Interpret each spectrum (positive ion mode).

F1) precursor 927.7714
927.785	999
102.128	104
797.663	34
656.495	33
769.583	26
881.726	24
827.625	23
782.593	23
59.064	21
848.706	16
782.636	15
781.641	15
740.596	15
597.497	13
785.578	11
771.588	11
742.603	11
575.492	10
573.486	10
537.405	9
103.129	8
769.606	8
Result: Composition C57H103N2O7+; not identified further. Another ion of the same compound would help confirm this. Confidence 0.95. Eluted at 591 s.
Fragment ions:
- 102.128 = C6H16N+
- 740.596 = C47H80O6+•
- 742.603 = C46H80NO6+ loss of C11H23NO
- 769.583 = C47H79NO7+•
- 769.606 = C47H81N2O6+ loss of C10H22O
- 771.588 = C46H79N2O7+ loss of C11H24
- 797.663 = C51H89O6+ loss of C6H14N2O
- 848.706 = C54H92N2O5+•
- 881.726 = C56H97O7+ loss of CH6N2
- 927.785 = C57H103N2O7+ precursor

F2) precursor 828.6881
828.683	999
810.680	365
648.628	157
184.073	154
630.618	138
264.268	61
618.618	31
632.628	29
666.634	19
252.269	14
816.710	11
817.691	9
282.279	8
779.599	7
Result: Level 4: C48H93NO9 | [M+H]+. Eluted at 498 s.
Fragment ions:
- 184.073 = C9H12O4+•
- 264.268 = C18H34N+
- 618.618 = C41H80NO2+
- 630.618 = C42H80NO2+ loss of C6H14O7
- 648.628 = C42H82NO3+ loss of C6H12O6
- 810.680 = C48H92NO8+ loss of H2O

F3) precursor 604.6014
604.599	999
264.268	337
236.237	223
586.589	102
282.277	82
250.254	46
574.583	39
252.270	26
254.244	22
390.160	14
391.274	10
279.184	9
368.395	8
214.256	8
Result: Composition C40H78NO2+; not identified further. Likely class: Sphingolipids. Confidence 0.99. Eluted at 513 s.
Fragment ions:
- 236.237 = C16H30N+
- 250.254 = C17H32N+
- 252.270 = C17H34N+
- 264.268 = C18H34N+
- 586.589 = C40H76NO+ loss of H2O
- 604.599 = C40H78NO2+ precursor

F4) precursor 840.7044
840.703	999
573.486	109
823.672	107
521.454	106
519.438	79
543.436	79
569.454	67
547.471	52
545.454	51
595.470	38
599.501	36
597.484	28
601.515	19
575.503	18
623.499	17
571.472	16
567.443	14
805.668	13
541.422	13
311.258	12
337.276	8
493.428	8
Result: Composition C53H94NO6+; not identified further. Likely class: Glycerolipids. Confidence 0.96. Eluted at 580 s.
Fragment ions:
- 311.258 = C19H35O3+
- 493.428 = C31H57O4+
- 541.422 = C35H57O4+
- 545.454 = C35H61O4+
- 547.471 = C35H63O4+
- 567.443 = C37H59O4+
- 569.454 = C37H61O4+
- 571.472 = C37H63O4+
- 573.486 = C37H65O4+
- 575.503 = C37H67O4+
- 595.470 = C39H63O4+
- 599.501 = C39H67O4+
- 805.668 = C53H89O5+ loss of H2O + NH3
- 840.703 = C53H94NO6+ precursor

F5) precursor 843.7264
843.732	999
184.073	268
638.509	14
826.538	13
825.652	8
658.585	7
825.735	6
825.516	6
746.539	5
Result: Level 3: SM 44:1;O2 | C49H99N2O6P | [M+H]+. Eluted at 527 s.
Fragment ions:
- 184.073 = C5H15NO4P+
- 843.732 = C49H100N2O6P+ precursor

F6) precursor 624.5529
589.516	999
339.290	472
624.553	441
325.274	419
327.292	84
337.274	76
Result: Level 3: DG 17:1_18:1 | C38H70O5 | [M+NH4]+. Eluted at 472 s.
Fragment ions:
- 325.274 = C20H37O3+
- 337.274 = C21H37O3+
- 339.290 = C21H39O3+
- 589.516 = C38H69O4+ loss of H2O + NH3
- 624.553 = C38H74NO5+ precursor

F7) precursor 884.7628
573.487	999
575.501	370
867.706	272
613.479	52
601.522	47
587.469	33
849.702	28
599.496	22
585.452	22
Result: Ion C56H102NO6+, likely [M+NH4]+ of C56H98O6; structure open. Likely class: Glycerolipids. Confidence 0.99. Eluted at 573 s.
Fragment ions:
- 573.487 = C37H65O4+
- 575.501 = C37H67O4+
- 601.522 = C39H69O4+

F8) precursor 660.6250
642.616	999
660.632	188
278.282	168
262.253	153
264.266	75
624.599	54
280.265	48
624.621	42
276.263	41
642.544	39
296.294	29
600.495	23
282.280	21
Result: Ion C43H82NO3+, likely [M+H]+ of C43H81NO3; structure open. Likely class: Sphingolipids. Confidence 0.95. Eluted at 503 s.
Fragment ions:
- 262.253 = C18H32N+
- 280.265 = C18H34NO+
- 642.616 = C43H80NO2+ loss of H2O
- 660.632 = C43H82NO3+ precursor

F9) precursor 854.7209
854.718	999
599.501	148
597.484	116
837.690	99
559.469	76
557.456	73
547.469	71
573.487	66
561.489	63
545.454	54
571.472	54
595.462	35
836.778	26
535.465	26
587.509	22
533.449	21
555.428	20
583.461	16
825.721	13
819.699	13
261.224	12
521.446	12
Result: Composition C54H96NO6+; not identified further. Likely class: Glycerolipids. Confidence 0.98. Eluted at 587 s.
Fragment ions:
- 545.454 = C35H61O4+
- 555.428 = C35H57NO4+•
- 557.456 = C36H61O4+
- 561.489 = C36H65O4+
- 571.472 = C37H63O4+
- 573.487 = C37H65O4+
- 583.461 = C37H61NO4+•
- 595.462 = C38H61NO4+•
- 599.501 = C39H67O4+
- 854.718 = C54H96NO6+ precursor

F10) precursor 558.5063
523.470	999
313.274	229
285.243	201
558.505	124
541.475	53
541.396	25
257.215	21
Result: Lipid: DG 14:0_16:0 (C33H64O5, [M+NH4]+). Eluted at 447 s.
Fragment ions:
- 285.243 = C17H33O3+
- 313.274 = C19H37O3+
- 523.470 = C33H63O4+ loss of H2O + NH3
- 558.505 = C33H68NO5+ precursor

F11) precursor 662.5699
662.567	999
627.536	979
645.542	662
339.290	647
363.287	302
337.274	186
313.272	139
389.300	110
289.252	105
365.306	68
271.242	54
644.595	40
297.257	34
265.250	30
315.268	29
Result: Level 3: DG 18:1_20:3 | C41H72O5 | [M+NH4]+. Eluted at 477 s.
Fragment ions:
- 271.242 = C20H31+
- 289.252 = C20H33O+
- 313.272 = C19H37O3+
- 337.274 = C21H37O3+
- 339.290 = C21H39O3+
- 365.306 = C23H41O3+
- 627.536 = C41H71O4+ loss of H2O + NH3
- 662.567 = C41H76NO5+ precursor

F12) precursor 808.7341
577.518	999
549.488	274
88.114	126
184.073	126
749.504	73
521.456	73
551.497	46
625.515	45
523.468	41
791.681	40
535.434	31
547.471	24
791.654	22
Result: Ion C50H98NO6+, likely [M+NH4]+ of C50H94O6; structure open. Likely class: Glycerolipids. Confidence 0.95. Eluted at 575 s.
Fragment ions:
- 184.073 = C9H12O4+•
- 521.456 = C33H61O4+
- 549.488 = C35H65O4+
- 577.518 = C37H69O4+

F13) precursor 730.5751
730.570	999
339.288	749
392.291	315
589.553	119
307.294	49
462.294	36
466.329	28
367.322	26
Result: C41H80NO7P, [M+H]+: PE O-36:2 or an isomer (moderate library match). Compound class: ether phosphatidylethanolamine. Eluted at 464 s.
Fragment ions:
- 339.288 = C21H39O3+
- 367.322 = C23H43O3+
- 392.291 = C20H43NO4P+
- 466.329 = C23H49NO6P+
- 730.570 = C41H81NO7P+ precursor

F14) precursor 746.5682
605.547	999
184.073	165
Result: Composition C41H81NO8P+; not identified further. Likely class: Glycerophospholipids. Confidence 1.00. Eluted at 449 s.
Fragment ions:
- 184.073 = C5H15NO4P+
- 605.547 = C39H73O4+ loss of C2H8NO4P

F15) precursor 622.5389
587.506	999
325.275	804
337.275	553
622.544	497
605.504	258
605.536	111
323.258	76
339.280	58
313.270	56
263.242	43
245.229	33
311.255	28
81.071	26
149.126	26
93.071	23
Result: Composition C38H72NO5+; not identified further. Likely class: Glycerolipids. Confidence 1.00. Eluted at 448 s.
Fragment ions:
- 323.258 = C20H35O3+
- 325.275 = C20H37O3+
- 337.275 = C21H37O3+
- 587.506 = C38H67O4+ loss of H2O + NH3
- 605.536 = C38H71NO4+•
- 622.544 = C38H72NO5+ precursor

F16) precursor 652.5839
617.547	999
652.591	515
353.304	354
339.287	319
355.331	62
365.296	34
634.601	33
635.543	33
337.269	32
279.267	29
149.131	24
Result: Level 3: DG 18:1_19:1 | C40H74O5 | [M+NH4]+. Eluted at 503 s.
Fragment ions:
- 353.304 = C22H41O3+
- 652.591 = C40H78NO5+ precursor

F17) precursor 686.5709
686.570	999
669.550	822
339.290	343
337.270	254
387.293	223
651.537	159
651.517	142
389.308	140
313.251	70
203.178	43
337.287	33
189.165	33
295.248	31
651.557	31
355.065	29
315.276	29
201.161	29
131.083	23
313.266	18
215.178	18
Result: DG 40:6, C43H72O5, [M+NH4]+; diacylglycerol by its class-specific fragments. Eluted at 461 s.
Fragment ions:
- 313.251 = C22H33O+
- 337.287 = C25H37+
- 339.290 = C21H39O3+
- 389.308 = C25H41O3+
- 651.537 = C43H71O4+ loss of H2O + NH3
- 669.550 = C43H73O5+ loss of NH3
- 686.570 = C43H76NO5+ precursor

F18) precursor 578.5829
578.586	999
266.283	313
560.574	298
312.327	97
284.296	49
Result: Composition C38H76NO2+; not identified further. Confidence 1.00. Eluted at 489 s.
Fragment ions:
- 266.283 = C18H36N+
- 284.296 = C18H38NO+
- 312.327 = C20H42NO+
- 560.574 = C38H74NO+ loss of H2O
- 578.586 = C38H76NO2+ precursor

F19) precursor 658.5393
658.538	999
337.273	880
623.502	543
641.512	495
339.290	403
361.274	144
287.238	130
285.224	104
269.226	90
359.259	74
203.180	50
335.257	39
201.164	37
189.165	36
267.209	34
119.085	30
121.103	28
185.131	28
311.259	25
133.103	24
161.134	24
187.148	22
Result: DG 38:6, C41H68O5, [M+NH4]+; diacylglycerol by its class-specific fragments. Sum composition; the individual chains are not resolved. Eluted at 439 s.
Fragment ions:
- 189.165 = C14H21+
- 201.164 = C15H21+
- 203.180 = C15H23+
- 269.226 = C20H29+
- 287.238 = C20H31O+
- 335.257 = C21H35O3+
- 337.273 = C21H37O3+
- 339.290 = C21H39O3+
- 359.259 = C23H35O3+
- 361.274 = C23H37O3+
- 623.502 = C41H67O4+ loss of H2O + NH3
- 641.512 = C41H69O5+ loss of NH3
- 658.538 = C41H72NO5+ precursor

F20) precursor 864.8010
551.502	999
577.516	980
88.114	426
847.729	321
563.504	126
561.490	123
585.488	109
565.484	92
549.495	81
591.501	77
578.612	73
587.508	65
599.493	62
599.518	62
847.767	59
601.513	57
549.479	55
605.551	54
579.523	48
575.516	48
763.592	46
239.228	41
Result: Composition C54H106NO6+; not identified further. Likely class: Glycerolipids. Confidence 0.98. Eluted at 610 s.
Fragment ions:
- 551.502 = C35H67O4+
- 563.504 = C36H67O4+
- 565.484 = C35H65O5+
- 577.516 = C37H69O4+
- 605.551 = C39H73O4+

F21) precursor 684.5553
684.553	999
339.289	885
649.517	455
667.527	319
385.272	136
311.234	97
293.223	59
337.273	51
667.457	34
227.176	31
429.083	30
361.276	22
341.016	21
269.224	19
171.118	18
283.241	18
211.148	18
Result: Head-group and chain ions give diacylglycerol: DG 18:1_22:6, C43H70O5, [M+NH4]+. Eluted at 457 s.
Fragment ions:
- 337.273 = C21H37O3+
- 339.289 = C21H39O3+
- 385.272 = C25H37O3+
- 649.517 = C43H69O4+ loss of H2O + NH3
- 667.527 = C43H71O5+ loss of NH3
- 684.553 = C43H74NO5+ precursor

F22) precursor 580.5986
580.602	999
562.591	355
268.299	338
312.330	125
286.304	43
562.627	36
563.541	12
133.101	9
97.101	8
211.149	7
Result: Ion C38H78NO2+, likely [M+H]+ of C38H77NO2; structure open. Confidence 0.98. Eluted at 513 s.
Ranked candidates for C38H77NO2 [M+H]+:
- N-[(2S,3R)-3-hydroxyoctadecan-2-yl]icosanamide, CCCCCCCCCCCCCCCCCCCC(=O)NC(C)C(O)CCCCCCCCCCCCCCC: 0.29
- N-(1-hydroxyoctadecan-2-yl)icosanamide, CCCCCCCCCCCCCCCCCCCC(=O)NC(CO)CCCCCCCCCCCCCCCC: 0.10
- not listed: 0.61
Fragment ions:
- 268.299 = C18H38N+
- 562.591 = C38H76NO+ loss of H2O
- 580.602 = C38H78NO2+ precursor

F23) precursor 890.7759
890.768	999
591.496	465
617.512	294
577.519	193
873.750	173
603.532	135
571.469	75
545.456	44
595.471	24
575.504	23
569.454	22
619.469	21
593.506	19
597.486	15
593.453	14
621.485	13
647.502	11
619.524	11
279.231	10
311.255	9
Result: [M+NH4]+ of C55H100O7. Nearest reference: TG 52:3;O; the fit is partial. (triacylglycerol). Eluted at 577 s.
Fragment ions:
- 279.231 = C18H31O2+
- 577.519 = C37H69O4+
- 591.496 = C37H67O5+
- 603.532 = C39H71O4+
- 617.512 = C39H69O5+

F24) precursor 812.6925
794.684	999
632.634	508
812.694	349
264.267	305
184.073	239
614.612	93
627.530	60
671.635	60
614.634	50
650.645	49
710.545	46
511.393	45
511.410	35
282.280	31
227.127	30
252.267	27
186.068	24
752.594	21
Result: [M+H]+ of HexCer 18:1;O2/24:0, C48H93NO8 (rule-based lipid annotation). Eluted at 509 s.
Fragment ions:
- 264.267 = C18H34N+
- 614.612 = C38H80NO4+ loss of C10H14O4
- 632.634 = C42H82NO2+ loss of C6H12O6
- 650.645 = C42H84NO3+ loss of C6H10O5
- 671.635 = C45H83O3+ loss of C3H11NO5
- 794.684 = C48H92NO7+ loss of H2O
- 812.694 = C48H94NO8+ precursor

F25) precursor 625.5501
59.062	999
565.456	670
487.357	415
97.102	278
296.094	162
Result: Composition C37H73N2O5+; not identified further. Another ion of the same compound would help confirm this. Confidence 0.97. Eluted at 456 s.
Fragment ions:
- 59.062 = C2H7N2+
- 97.102 = C7H13+

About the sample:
Species: Homo sapiens
Material: plasma
Clinical group: metabolic syndrome
Time: visit 4
Data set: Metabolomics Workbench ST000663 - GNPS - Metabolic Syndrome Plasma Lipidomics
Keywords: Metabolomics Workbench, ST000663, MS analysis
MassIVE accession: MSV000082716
